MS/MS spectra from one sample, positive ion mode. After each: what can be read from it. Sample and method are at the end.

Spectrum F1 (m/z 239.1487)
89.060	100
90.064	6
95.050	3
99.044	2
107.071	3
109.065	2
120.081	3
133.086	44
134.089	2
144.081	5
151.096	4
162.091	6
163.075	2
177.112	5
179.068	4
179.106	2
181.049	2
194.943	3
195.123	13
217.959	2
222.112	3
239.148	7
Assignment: The ion is C10H23O6+. Likely class: Organooxygen compounds. Possibly formed in the source. Estimated probability 0.99. It comes off at 0.8 min.
Peak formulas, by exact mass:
- 89.060 C4H9O2+
- 177.112 C8H17O4+ loss of C2H6O2
- 195.123 C8H19O5+ loss of C2H4O
- 239.148 C10H23O6+ (precursor)

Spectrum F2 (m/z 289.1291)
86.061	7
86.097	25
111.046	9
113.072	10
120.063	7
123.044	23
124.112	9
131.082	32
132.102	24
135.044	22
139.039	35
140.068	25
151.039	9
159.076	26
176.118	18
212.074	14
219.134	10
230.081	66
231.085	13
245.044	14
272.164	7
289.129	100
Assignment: The ion is C14H17N4O3+. Estimated probability 0.93. It comes off at 0.8 min.
Peak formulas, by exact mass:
- 86.097 C5H12N+
- 123.044 C7H7O2+
- 124.112 C8H14N+
- 131.082 C5H11N2O2+
- 135.044 C8H7O2+
- 139.039 C7H7O3+
- 151.039 C8H7O3+
- 159.076 C6H11N2O3+
- 176.118 C10H14N3+
- 230.081 C13H12NO3+ loss of CH5N3
- 289.129 C14H17N4O3+ (precursor)

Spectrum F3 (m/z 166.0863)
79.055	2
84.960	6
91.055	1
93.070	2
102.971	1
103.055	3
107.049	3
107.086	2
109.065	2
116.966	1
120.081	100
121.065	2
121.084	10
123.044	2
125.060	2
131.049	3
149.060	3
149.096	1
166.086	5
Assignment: The ion is C9H12NO2+. Estimated probability 1.00. It comes off at 0.8 min.
Peak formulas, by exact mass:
- 120.081 C8H10N+ loss of CH2O2
- 166.086 C9H12NO2+ (precursor)

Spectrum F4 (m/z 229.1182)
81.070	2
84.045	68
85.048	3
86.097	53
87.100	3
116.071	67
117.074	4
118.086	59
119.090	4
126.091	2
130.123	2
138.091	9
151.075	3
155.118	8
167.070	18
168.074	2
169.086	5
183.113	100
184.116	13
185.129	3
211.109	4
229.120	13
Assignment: Formula C10H16N2O4, ion [M+H]+. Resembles Pyroglutamylvaline (CC(C)C(NC(=O)C1CCC(=O)N1)C(=O)O) but not peak for peak; possibly an isomer. Belongs to Organic acids and derivatives > Carboxylic acids and derivatives. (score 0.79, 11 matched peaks). It comes off at 0.8 min.
Peak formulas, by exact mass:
- 84.045 C4H6NO+
- 86.097 C5H12N+
- 116.071 C5H10NO2+
- 118.086 C5H12NO2+
- 138.091 C8H12NO+ loss of C2H5NO3
- 155.118 C8H15N2O+ loss of C2H2O3
- 183.113 C9H15N2O2+ loss of CH2O2
- 211.109 C10H15N2O3+ loss of H2O
- 229.120 C10H17N2O4+ (precursor)

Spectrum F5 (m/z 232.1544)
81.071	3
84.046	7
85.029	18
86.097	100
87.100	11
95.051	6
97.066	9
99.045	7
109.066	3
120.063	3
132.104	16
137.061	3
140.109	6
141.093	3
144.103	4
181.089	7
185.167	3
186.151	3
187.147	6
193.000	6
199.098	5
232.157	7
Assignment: The ion is C11H22NO4+. Likely class: Carboxylic acids and derivatives. Estimated probability 1.00. It comes off at 0.8 min.
Peak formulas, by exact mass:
- 85.029 C4H5O2+
- 86.097 C5H12N+
- 232.157 C11H22NO4+ (precursor)

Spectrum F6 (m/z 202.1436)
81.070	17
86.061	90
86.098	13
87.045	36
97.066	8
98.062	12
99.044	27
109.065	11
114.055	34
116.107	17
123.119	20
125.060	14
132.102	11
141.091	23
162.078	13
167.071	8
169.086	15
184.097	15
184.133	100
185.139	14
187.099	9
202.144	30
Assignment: Likely formula C10H19NO3 ([M+H]+, ion C10H20NO3+). Estimated probability 0.94. It comes off at 0.9 min.
Peak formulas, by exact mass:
- 81.070 C6H9+
- 86.061 C4H8NO+
- 87.045 C4H7O2+
- 99.044 C5H7O2+
- 109.065 C7H9O+ loss of C3H11NO2
- 114.055 C5H8NO2+ loss of C5H12O
- 116.107 C6H14NO+ loss of C4H6O2
- 125.060 C7H9O2+ loss of C3H11NO
- 132.102 C6H14NO2+ loss of C4H6O
- 141.091 C8H13O2+ loss of C2H7NO
- 184.133 C10H18NO2+ loss of H2O
- 202.144 C10H20NO3+ (precursor)

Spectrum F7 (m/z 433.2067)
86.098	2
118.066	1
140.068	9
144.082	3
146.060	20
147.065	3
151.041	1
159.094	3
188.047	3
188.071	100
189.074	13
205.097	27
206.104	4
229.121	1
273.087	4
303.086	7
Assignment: Likely formula C21H28N4O6 ([M+H]+, ion C21H29N4O6+). Estimated probability 0.97. It comes off at 1.0 min.
Peak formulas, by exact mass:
- 146.060 C9H8NO+
- 188.071 C11H10NO2+
- 205.097 C11H13N2O2+
- 303.086 C16H15O6+

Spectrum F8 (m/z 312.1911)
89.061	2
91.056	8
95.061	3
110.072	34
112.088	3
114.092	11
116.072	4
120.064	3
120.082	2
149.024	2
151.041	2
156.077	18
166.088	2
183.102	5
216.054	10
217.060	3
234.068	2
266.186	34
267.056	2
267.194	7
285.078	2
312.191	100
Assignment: Likely formula C15H25N3O4 ([M+H]+, ion C15H26N3O4+). Likely class: Carboxylic acids and derivatives. Estimated probability 0.75. It comes off at 1.1 min.
Chance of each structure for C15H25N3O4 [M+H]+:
- O=C(CCCCCCCCO)NC(Cc1cnc[nH]1)C(=O)O (in silico) 0.07
- CC(O)CCCCCCC(=O)NC(Cc1cnc[nH]1)C(=O)O (in silico) 0.03
- something else 0.90
Peak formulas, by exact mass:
- 95.061 C5H7N2+
- 110.072 C5H8N3+
- 112.088 C5H10N3+
- 114.092 C6H12NO+
- 116.072 C5H10NO2+
- 120.082 C8H10N+
- 149.024 C8H5O3+
- 156.077 C6H10N3O2+
- 183.102 C10H15O3+
- 266.186 C14H24N3O2+ loss of CH2O2
- 267.194 C14H25N3O2+•
- 312.191 C15H26N3O4+ (precursor)

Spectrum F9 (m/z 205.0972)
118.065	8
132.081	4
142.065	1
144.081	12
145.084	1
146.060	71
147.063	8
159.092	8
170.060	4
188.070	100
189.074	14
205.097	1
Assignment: Level 2: Tryptophan | C11H12N2O2 | [M+H]+ | NC(Cc1c[nH]c2ccccc12)C(=O)O Ambiguous: O=C(O)CNCc1c[nH]c2ccccc12 fits too. Compound class: Organoheterocyclic compounds > Indoles and derivatives. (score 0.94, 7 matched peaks) Possibly an in-source product of F7. It comes off at 1.1 min.
Peak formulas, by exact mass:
- 118.065 C8H8N+ loss of C3H5NO2
- 132.081 C9H10N+ loss of C2H3NO2
- 142.065 C10H8N+ loss of CH5NO2
- 144.081 C10H10N+ loss of CH3NO2
- 146.060 C9H8NO+ loss of C2H5NO
- 159.092 C10H11N2+ loss of CH2O2
- 170.060 C11H8NO+ loss of H2O + NH3
- 188.070 C11H10NO2+ loss of NH3
- 205.097 C11H13N2O2+ (precursor)

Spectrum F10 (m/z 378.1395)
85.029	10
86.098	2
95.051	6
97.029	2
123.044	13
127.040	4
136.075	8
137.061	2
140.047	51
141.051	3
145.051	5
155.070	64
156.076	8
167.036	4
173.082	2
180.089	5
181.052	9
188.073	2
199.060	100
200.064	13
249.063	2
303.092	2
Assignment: [M+NH4]+ of C15H20O10: Glucosyringic acid, COc1cc(C(=O)O)cc(OC)c1OC1OC(CO)C(O)C(O)C1O, or an isomer much like it. Likely class: Tannins. Estimated probability 0.94. It comes off at 1.1 min.
Chance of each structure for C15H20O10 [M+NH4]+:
- Glucosyringic acid, COc1cc(C(=O)O)cc(OC)c1OC1OC(CO)C(O)C(O)C1O 0.40
- Benzoic acid + 1O, 2MeO, O-Hex, COc1cc(C(=O)OC2OC(CO)C(O)C(O)C2O)cc(OC)c1O 0.12
- something else 0.48
Peak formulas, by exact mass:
- 85.029 C4H5O2+
- 123.044 C7H7O2+
- 140.047 C7H8O3+•
- 155.070 C8H11O3+
- 199.060 C9H11O5+

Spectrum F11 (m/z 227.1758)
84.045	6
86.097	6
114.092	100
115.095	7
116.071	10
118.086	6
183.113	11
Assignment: The ion is C12H23N2O2+. Likely class: Carboxylic acids and derivatives. Estimated probability 0.92. It comes off at 1.1 min.
Peak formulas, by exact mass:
- 84.045 C4H6NO+
- 86.097 C5H12N+
- 114.092 C6H12NO+
- 116.071 C5H10NO2+
- 118.086 C5H12NO2+
- 183.113 C9H15N2O2+ loss of C3H8

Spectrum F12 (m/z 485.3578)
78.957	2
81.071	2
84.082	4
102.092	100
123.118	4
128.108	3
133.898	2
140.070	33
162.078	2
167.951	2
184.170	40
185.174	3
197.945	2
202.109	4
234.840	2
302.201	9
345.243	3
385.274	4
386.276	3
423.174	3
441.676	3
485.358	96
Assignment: Likely formula C26H48N2O6 ([M+H]+, ion C26H49N2O6+). Estimated probability 0.95. It comes off at 1.2 min.
Chance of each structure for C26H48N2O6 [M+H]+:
- CC1(C)CC(OC(=O)CCC(=O)OC2CC(C)(C)N(CCO)C(C)(C)C2)CC(C)(C)N1CCO 0.49
- CCON1C(C)(C)CC(OC(=O)CCC(=O)OC2CC(C)(C)N(OCC)C(C)(C)C2)CC1(C)C 0.05
- something else 0.46
Peak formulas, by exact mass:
- 84.082 C5H10N+
- 102.092 C5H12NO+
- 140.070 C7H10NO2+
- 184.170 C11H22NO+
- 485.358 C26H49N2O6+ (precursor)

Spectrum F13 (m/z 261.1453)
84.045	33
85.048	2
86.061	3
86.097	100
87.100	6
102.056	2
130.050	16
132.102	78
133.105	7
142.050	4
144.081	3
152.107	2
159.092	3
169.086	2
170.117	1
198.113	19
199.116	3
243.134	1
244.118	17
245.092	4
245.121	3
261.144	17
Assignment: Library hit: gamma-Glutamylleucine; C11H20N2O5; [M+H]+; CC(C)CC(NC(=O)CCC(N)C(=O)O)C(=O)O. Regioisomers cannot be ruled out by MS2. Belongs to Organic acids and derivatives > Carboxylic acids and derivatives. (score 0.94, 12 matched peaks). It comes off at 1.2 min.
Peak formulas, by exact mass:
- 84.045 C4H6NO+
- 86.061 C4H8NO+
- 86.097 C5H12N+
- 102.056 C4H8NO2+
- 130.050 C5H8NO3+
- 132.102 C6H14NO2+
- 142.050 C6H8NO3+
- 152.107 C9H14NO+
- 169.086 C9H13O3+ loss of C2H8N2O2
- 170.117 C9H16NO2+ loss of C2H5NO3
- 198.113 C10H16NO3+ loss of CH5NO2
- 243.134 C11H19N2O4+ loss of H2O
- 244.118 C11H18NO5+ loss of NH3
- 261.144 C11H21N2O5+ (precursor)

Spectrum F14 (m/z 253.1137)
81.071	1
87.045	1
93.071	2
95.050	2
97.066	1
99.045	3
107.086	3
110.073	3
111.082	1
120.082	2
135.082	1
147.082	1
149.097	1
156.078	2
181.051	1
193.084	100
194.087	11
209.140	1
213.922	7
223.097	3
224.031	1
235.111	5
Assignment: No confident match or formula. It comes off at 1.3 min.

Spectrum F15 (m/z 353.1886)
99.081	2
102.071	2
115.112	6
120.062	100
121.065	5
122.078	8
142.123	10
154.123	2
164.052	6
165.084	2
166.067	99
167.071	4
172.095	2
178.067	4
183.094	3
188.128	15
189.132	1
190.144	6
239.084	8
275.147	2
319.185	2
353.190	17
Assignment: Unknown. It comes off at 1.5 min.

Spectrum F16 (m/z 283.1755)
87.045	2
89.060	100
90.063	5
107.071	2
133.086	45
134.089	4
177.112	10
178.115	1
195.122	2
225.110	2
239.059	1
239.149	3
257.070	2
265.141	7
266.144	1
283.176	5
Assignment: C12H26O7, seen as [M+H]+. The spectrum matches Hexaethylene glycol, OCCOCCOCCOCCOCCOCCO (MSI level 2). Compound class: Organic oxygen compounds / Organooxygen compounds. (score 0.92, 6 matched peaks). It comes off at 1.5 min.
Peak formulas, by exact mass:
- 87.045 C4H7O2+
- 89.060 C4H9O2+ (*CCOCCO)
- 177.112 C8H17O4+ (*CCOCCOCCOCCO)
- 195.122 C8H19O5+ (*OCCOCCOCCOCCO)
- 239.149 C10H23O6+ loss of C2H4O
- 283.176 C12H27O7+ (precursor)

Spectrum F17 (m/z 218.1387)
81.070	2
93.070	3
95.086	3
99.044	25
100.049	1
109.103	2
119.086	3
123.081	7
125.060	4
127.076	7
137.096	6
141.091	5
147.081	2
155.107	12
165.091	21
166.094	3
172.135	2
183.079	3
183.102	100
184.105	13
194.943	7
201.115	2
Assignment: Likely formula C10H16O4 ([M+NH4]+, ion C10H20NO4+). Estimated probability 0.99. It comes off at 1.6 min.
Chance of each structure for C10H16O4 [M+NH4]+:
- 6,9-dioxo-decanoic acid, CC(=O)CCC(=O)CCCCC(=O)O 0.18
- something else 0.82
Peak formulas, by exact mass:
- 99.044 C5H7O2+
- 123.081 C8H11O+ loss of C2H9NO3
- 125.060 C7H9O2+ loss of C3H11NO2
- 127.076 C7H11O2+ loss of C3H9NO2
- 137.096 C9H13O+ loss of CH7NO3
- 141.091 C8H13O2+ loss of C2H7NO2
- 155.107 C9H15O2+ loss of CH5NO2
- 165.091 C10H13O2+ loss of 2 H2O + NH3
- 183.102 C10H15O3+ loss of H2O + NH3

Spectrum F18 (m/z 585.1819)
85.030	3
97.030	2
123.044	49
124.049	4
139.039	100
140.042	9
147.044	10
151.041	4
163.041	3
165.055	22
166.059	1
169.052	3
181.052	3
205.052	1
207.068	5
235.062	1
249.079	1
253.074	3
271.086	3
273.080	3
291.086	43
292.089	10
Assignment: The ion is C26H33O15+. Likely class: Flavonoids. Estimated probability 1.00. It comes off at 1.6 min.
Peak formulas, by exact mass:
- 123.044 C7H7O2+
- 139.039 C7H7O3+
- 147.044 C9H7O2+
- 165.055 C9H9O3+
- 291.086 C15H15O6+

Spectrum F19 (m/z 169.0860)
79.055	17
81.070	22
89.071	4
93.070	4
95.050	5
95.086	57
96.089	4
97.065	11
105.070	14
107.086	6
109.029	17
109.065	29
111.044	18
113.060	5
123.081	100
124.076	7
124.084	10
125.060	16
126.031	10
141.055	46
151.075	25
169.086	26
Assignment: The ion is C9H13O3+. Estimated probability 1.00. It comes off at 1.6 min.
Peak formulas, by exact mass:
- 79.055 C6H7+ loss of C3H6O3
- 81.070 C6H9+ loss of C3H4O3
- 93.070 C7H9+ loss of C2H4O3
- 95.050 C6H7O+ loss of C3H6O2
- 95.086 C7H11+ loss of C2H2O3
- 97.065 C6H9O+ loss of C3H4O2
- 105.070 C8H9+ loss of CH2O2 + H2O
- 107.086 C8H11+ loss of CH2O3
- 109.029 C6H5O2+ loss of C3H8O
- 109.065 C7H9O+ loss of C2H4O2
- 111.044 C6H7O2+ loss of C3H6O
- 113.060 C6H9O2+ loss of C3H4O
- 123.081 C8H11O+ loss of CH2O2
- 125.060 C7H9O2+ loss of C2H4O
- 126.031 C6H6O3+•
- 141.055 C7H9O3+ loss of C2H4
- 151.075 C9H11O2+ loss of H2O
- 169.086 C9H13O3+ (precursor)

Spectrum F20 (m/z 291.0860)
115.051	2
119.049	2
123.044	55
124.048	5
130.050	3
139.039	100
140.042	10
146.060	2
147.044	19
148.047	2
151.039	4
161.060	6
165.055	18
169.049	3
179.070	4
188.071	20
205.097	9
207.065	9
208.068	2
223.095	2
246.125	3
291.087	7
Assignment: C15H14O6, seen as [M+H]+. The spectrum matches epicatechin, Oc1cc(O)c2c(c1)OC(c1ccc(O)c(O)c1)C(O)C2 (MSI level 2). Ambiguous: 3`,4,4`,5,7-Pentahydroxyflavan (Oc1cc(O)c2c(c1)OC(c1ccc(O)c(O)c1)CC2O) fits too. (Phenylpropanoids and polyketides > Flavonoids). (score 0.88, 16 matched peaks) May be an in-source fragment of F18. It comes off at 1.6 min.
Peak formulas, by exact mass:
- 119.049 C8H7O+
- 123.044 C7H7O2+
- 139.039 C7H7O3+
- 147.044 C9H7O2+
- 151.039 C8H7O3+
- 161.060 C10H9O2+
- 165.055 C9H9O3+
- 169.049 C8H9O4+
- 179.070 C10H11O3+
- 207.065 C11H11O4+ loss of C4H4O2
- 291.087 C15H15O6+ (precursor)

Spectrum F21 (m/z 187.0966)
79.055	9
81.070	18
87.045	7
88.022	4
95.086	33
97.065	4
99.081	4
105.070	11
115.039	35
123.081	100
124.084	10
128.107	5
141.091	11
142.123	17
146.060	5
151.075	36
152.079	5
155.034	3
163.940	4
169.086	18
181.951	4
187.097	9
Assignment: The ion is C9H15O4+. Estimated probability 1.00. It comes off at 1.6 min.
Peak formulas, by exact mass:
- 79.055 C6H7+
- 81.070 C6H9+
- 87.045 C4H7O2+
- 95.086 C7H11+ loss of C2H4O4
- 105.070 C8H9+ loss of CH6O4
- 115.039 C5H7O3+ loss of C4H8O
- 123.081 C8H11O+ loss of CH2O2 + H2O
- 141.091 C8H13O2+ loss of CH2O2
- 151.075 C9H11O2+ loss of 2 H2O
- 169.086 C9H13O3+ loss of H2O
- 187.097 C9H15O4+ (precursor)

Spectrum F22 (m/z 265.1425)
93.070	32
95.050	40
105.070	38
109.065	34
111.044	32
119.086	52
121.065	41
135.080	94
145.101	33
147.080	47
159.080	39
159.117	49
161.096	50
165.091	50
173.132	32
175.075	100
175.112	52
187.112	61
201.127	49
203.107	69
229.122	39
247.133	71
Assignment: Unknown. It comes off at 1.6 min.

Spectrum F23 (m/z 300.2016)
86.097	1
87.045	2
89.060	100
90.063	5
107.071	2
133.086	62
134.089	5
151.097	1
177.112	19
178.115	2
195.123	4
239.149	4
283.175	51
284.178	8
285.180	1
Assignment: C12H26O7, seen as [M+NH4]+; assigned to Hexaethylene glycol, OCCOCCOCCOCCOCCOCCO. Likely class: Organooxygen compounds. Estimated probability 0.94. It comes off at 1.6 min.
Chance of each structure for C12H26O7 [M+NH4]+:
- Hexaethylene glycol, OCCOCCOCCOCCOCCOCCO 0.94
- something else 0.06
Peak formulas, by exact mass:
- 89.060 C4H9O2+ (*CCOCCO)
- 283.175 C12H27O7+ loss of NH3

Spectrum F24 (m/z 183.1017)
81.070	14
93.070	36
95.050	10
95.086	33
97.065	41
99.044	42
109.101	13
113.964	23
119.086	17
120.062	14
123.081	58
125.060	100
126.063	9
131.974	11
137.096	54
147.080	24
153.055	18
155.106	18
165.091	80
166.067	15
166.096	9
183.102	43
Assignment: The ion is C10H15O3+. Estimated probability 1.00. It comes off at 1.6 min.
Peak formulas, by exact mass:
- 81.070 C6H9+
- 93.070 C7H9+ loss of C3H6O3
- 95.050 C6H7O+ loss of C4H8O2
- 95.086 C7H11+ loss of C3H4O3
- 97.065 C6H9O+ loss of C4H6O2
- 99.044 C5H7O2+ loss of C5H8O
- 109.101 C8H13+ loss of C2H2O3
- 119.086 C9H11+ loss of CH2O2 + H2O
- 123.081 C8H11O+ loss of C2H4O2
- 125.060 C7H9O2+ loss of C3H6O
- 137.096 C9H13O+ loss of CH2O2
- 147.080 C10H11O+ loss of 2 H2O
- 153.055 C8H9O3+ loss of C2H6
- 155.106 C9H15O2+ loss of CO
- 165.091 C10H13O2+ loss of H2O
- 183.102 C10H15O3+ (precursor)

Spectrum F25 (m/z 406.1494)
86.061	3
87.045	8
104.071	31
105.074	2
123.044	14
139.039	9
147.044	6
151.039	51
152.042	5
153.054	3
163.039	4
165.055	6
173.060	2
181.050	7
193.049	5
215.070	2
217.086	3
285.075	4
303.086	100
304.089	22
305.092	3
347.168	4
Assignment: Likely formula C20H23NO8 ([M+H]+, ion C20H24NO8+). Likely class: Flavonoids. Estimated probability 0.95. It comes off at 1.6 min.
Chance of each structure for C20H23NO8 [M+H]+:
- O=C(O)CCCNCc1c(O)cc(O)c2c1OC(c1ccc(O)c(O)c1)C(O)C2 (in silico) 0.20
- something else 0.80
Peak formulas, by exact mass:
- 87.045 C4H7O2+
- 104.071 C4H10NO2+
- 123.044 C7H7O2+
- 139.039 C7H7O3+
- 147.044 C9H7O2+
- 151.039 C8H7O3+
- 165.055 C9H9O3+
- 181.050 C9H9O4+
- 193.049 C10H9O4+
- 285.075 C16H13O5+
- 303.086 C16H15O6+

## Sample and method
Listed for the study as a whole: Homo sapiens, environmental samples
Acquired on: Orbitrap (Q-Exactive)
Study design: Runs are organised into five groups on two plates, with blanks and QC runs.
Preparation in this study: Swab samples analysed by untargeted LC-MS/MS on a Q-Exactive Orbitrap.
Run details: material: swab
